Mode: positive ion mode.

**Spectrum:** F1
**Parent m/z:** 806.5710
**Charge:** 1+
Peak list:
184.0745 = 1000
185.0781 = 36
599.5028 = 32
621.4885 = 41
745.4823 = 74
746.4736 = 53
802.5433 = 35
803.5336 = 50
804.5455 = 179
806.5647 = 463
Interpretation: Level 3: PC 38:6 | C46H80NO8P | [M+H]+. RT 390 s.

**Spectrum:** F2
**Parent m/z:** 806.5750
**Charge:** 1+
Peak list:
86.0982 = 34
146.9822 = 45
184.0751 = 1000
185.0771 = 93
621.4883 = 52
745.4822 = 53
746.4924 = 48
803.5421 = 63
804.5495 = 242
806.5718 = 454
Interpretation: Ion C46H81NO8P+, likely [M+H]+ of C46H80NO8P; structure open. Likely class: Glycerophospholipids. RT 392 s.

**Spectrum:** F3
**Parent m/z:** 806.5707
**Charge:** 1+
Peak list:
184.0757 = 1000 C12H10NO+
185.0775 = 56
621.4841 = 33
622.4982 = 34
745.4751 = 48
804.5480 = 172
806.5697 = 353 C46H81NO8P+ (precursor)
Interpretation: Ion C46H81NO8P+, likely [M+H]+ of C46H80NO8P; structure open. RT 393 s.

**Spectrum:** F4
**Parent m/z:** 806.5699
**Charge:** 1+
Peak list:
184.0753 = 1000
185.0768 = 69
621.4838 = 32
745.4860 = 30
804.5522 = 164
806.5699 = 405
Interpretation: Lipid: PC 38:6 (C46H80NO8P, [M+H]+). Only the total of carbons and double bonds is known. RT 393 s.

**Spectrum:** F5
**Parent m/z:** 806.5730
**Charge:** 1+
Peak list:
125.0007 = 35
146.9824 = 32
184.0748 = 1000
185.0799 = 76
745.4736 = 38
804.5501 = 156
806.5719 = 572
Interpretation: Ion C46H81NO8P+, likely [M+H]+ of C46H80NO8P; structure open. Likely class: Glycerophospholipids. RT 394 s.

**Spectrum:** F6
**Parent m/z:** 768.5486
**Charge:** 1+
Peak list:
101.0688 = 62
184.0735 = 465
208.1420 = 71
341.3087 = 310
342.3094 = 126
361.2974 = 82
398.3293 = 82 C23H44NO4+
451.8018 = 69
482.3230 = 78 C23H49NO7P+
570.6780 = 64
627.5334 = 1000 C41H71O4+
628.5391 = 450
629.5512 = 95 C41H73O4+
707.4572 = 106
Interpretation: Composition C43H79NO8P+; not identified further. Likely class: Glycerophospholipids. RT 411 s.

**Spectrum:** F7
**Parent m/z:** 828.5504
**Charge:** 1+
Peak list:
86.0983 = 30 C5H12N+
146.9839 = 209 C4H4O4P+
184.0769 = 134 C12H10NO+
330.0549 = 34
623.5003 = 76
624.5165 = 33
645.4864 = 417
646.4860 = 162
647.4909 = 36
769.4835 = 317 C43H71NaO8P+ loss of C3H9N
770.4849 = 187
771.4921 = 38 C43H73NaO8P+ loss of C3H7N
825.5793 = 26
828.5513 = 1000 C46H80NNaO8P+ (precursor)
Interpretation: Composition C46H80NNaO8P+; not identified further. Likely class: Glycerophospholipids. RT 424 s.

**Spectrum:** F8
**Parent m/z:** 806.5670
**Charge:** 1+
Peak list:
125.0010 = 31
146.9840 = 45 C4H4O4P+
184.0745 = 1000
185.0799 = 74
599.5005 = 32
621.4881 = 33
804.5643 = 69
806.5678 = 297
Interpretation: Ion C46H81NO8P+, likely [M+H]+ of C46H80NO8P; structure open. Likely class: Glycerophospholipids. RT 439 s.

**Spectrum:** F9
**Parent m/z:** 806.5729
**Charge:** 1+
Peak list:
125.0007 = 57 C2H6O4P+
146.9839 = 41 C4H4O4P+
184.0755 = 1000
185.0802 = 36
621.4968 = 36
804.5577 = 97
806.5757 = 333 C46H81NO8P+ (precursor)
Interpretation: Ion C46H81NO8P+, likely [M+H]+ of C46H80NO8P; structure open. Likely class: Glycerophospholipids. RT 441 s.

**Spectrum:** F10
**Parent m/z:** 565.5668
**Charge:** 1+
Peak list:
127.1123 = 84 C8H15O+
209.1220 = 73
216.9269 = 73
217.1992 = 84
226.9539 = 170
281.2973 = 289 C18H37N2+
282.2817 = 799 C18H36NO+
283.2866 = 649
299.3079 = 271 C18H39N2O+
300.3112 = 126
300.8650 = 71
309.3242 = 183 C20H41N2+
310.3123 = 1000 C20H40NO+
565.5676 = 892 C36H73N2O2+ (precursor)
Interpretation: Composition C36H73N2O2+; not identified further. Likely class: Fatty Acyls. RT 441 s.

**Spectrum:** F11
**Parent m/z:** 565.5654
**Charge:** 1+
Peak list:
158.9623 = 71
206.8968 = 73
209.1273 = 68
281.2961 = 271 C18H37N2+
282.2808 = 1000 C18H36NO+
299.3081 = 151 C18H39N2O+
300.3074 = 67
309.3255 = 156 C20H41N2+
310.3108 = 546 C20H40NO+
311.3207 = 172
312.3155 = 118
327.3414 = 180
363.3039 = 63
565.5660 = 840 C36H73N2O2+ (precursor)
Interpretation: Ion C36H73N2O2+, likely [M+H]+ of C36H72N2O2; structure open. RT 442 s.
Chance of each structure for C36H72N2O2 [M+H]+: N-[2-(hexadecanoylamino)ethyl]octadecanamide, CCCCCCCCCCCCCCCCCC(=O)NCCNC(=O)CCCCCCCCCCCCCCC 0.58; something else 0.42

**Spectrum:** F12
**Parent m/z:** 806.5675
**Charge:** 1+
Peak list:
86.0966 = 41 C5H12N+
125.0001 = 38
146.9823 = 76
184.0744 = 1000
185.0768 = 58
804.5446 = 77
806.5681 = 334 C46H81NO8P+ (precursor)
Interpretation: Ion C46H81NO8P+, likely [M+H]+ of C46H80NO8P; structure open. RT 443 s.

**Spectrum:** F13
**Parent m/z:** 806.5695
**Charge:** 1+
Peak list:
125.0007 = 43 C2H6O4P+
146.9827 = 40
184.0754 = 1000
185.0803 = 67
804.5563 = 64
806.5695 = 418 C46H81NO8P+ (precursor)
Interpretation: Ion C46H81NO8P+, likely [M+H]+ of C46H80NO8P; structure open. Likely class: Glycerophospholipids. RT 444 s.

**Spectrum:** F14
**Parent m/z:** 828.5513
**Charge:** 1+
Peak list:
86.0945 = 84
145.1013 = 37 C11H13+
146.9842 = 252 C4H4O4P+
184.0750 = 288
441.2459 = 50
513.2401 = 43
623.5099 = 79
624.5096 = 38
645.4855 = 389
646.4918 = 178
647.4969 = 58
769.4856 = 133 C43H71NaO8P+ loss of C3H9N
770.4745 = 112 C42H70NNaO8P+ loss of C4H10
828.5526 = 1000
Interpretation: Composition C46H80NNaO8P+; not identified further. RT 445 s.

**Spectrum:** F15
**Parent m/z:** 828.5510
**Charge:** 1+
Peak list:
86.0972 = 112 C5H12N+
87.0956 = 19
124.9992 = 26
146.9827 = 314
184.0743 = 261
623.5060 = 86
624.4961 = 44
645.4861 = 542
646.4825 = 163
647.4960 = 20
769.4762 = 203 C43H71NaO8P+ loss of C3H9N
770.4803 = 81
771.4897 = 31 C43H73NaO8P+ loss of C3H7N
828.5528 = 1000 C46H80NNaO8P+ (precursor)
Interpretation: Composition C46H80NNaO8P+; not identified further. Likely class: Glycerophospholipids. RT 446 s.

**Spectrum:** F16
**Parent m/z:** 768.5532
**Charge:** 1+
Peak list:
109.1004 = 133 C8H13+
119.0878 = 95
146.9841 = 71 C4H4O4P+
171.1140 = 84
184.0755 = 316
226.9499 = 66
341.3045 = 316 C21H41O3+
542.5013 = 70
627.5350 = 1000 C41H71O4+
628.5367 = 712
629.5477 = 171
765.5305 = 99
766.5687 = 76
768.5524 = 448 C43H79NO8P+ (precursor)
Interpretation: Composition C43H79NO8P+; not identified further. Likely class: Glycerophospholipids. RT 446 s.

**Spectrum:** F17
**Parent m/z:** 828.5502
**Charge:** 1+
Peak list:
86.0985 = 58
125.0021 = 20
145.1024 = 22 C11H13+
146.9828 = 209
184.0733 = 179
623.5051 = 68
624.5108 = 17
645.4864 = 305
646.4869 = 141
647.4914 = 45
769.4784 = 129 C43H71NaO8P+ loss of C3H9N
770.4762 = 64 C42H70NNaO8P+ loss of C4H10
771.4852 = 25
828.5502 = 1000 C46H80NNaO8P+ (precursor)
Interpretation: Composition C46H80NNaO8P+; not identified further. Likely class: Glycerophospholipids. RT 446 s.

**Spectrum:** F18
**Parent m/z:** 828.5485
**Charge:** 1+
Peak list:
86.0967 = 61 C5H12N+
124.9986 = 20
145.1045 = 14
146.9834 = 128
184.0763 = 209 C12H10NO+
441.2318 = 14
623.5082 = 63
624.5054 = 19
645.4881 = 371
646.4868 = 159
647.4951 = 32
769.4774 = 154 C43H71NaO8P+ loss of C3H9N
770.4836 = 57
828.5500 = 1000 C46H80NNaO8P+ (precursor)
Interpretation: Composition C46H80NNaO8P+; not identified further. Likely class: Glycerophospholipids. RT 447 s.

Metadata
Organism: Homo sapiens
Instrument: maXis
Preparation in this study: Blood plasma untargeted LC-MS/MS on a maXis qTOF, positive mode.
This injection: treatment: probe drugs (omeprazole, dextromethorphan, caffeine, midazolam); clinical group: before antibiotics; method: LC-MS/MS positive mode maXis; material: blood plasma; time: 240 min after dosing
Study: INN - Drug Metabolism Blood
